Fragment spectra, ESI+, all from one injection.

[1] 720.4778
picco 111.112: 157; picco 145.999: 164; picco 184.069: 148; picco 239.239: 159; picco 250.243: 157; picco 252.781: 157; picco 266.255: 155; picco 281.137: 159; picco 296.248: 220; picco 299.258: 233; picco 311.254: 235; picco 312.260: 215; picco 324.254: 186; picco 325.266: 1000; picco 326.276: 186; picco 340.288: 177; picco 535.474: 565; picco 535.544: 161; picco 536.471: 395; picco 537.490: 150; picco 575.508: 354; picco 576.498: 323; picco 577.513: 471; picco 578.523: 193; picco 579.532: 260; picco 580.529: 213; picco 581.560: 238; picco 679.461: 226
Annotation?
Fragment formulas: 580.529 C36H70NO4+, 576.498 C36H66NO4+, 535.474 C34H63O4+, 324.254 C19H34NO3+, 299.258 C18H35O3+, 145.999 C4H5NO3P+. [M+H]+ of PS 31:1, C37H70NO10P (rule-based lipid annotation). Elutes at 9.2 min.

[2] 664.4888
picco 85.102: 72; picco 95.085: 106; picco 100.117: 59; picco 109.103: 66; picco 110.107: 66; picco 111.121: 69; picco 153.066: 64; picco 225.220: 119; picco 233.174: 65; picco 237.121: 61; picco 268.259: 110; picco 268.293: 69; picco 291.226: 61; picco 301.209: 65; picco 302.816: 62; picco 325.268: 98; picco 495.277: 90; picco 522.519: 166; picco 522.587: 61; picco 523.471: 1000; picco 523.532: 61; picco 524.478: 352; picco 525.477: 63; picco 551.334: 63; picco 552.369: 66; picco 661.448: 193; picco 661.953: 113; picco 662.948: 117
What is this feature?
Assigned ions: 523.471 C33H63O4+, 225.220 C15H29O+, 95.085 C7H11+, 85.102 C6H13+. [M+H]+ of PE 30:0, C35H70NO8P (rule-based lipid annotation). Elutes at 10.0 min.

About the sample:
Species named by the depositors: Homo sapiens
Instrument: maXis
Preparation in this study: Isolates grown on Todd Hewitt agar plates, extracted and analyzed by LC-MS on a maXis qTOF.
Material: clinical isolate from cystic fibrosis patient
Medium: Todd Hewitt agar
Project: CF Strains Todd Hewitt Agar
Accession: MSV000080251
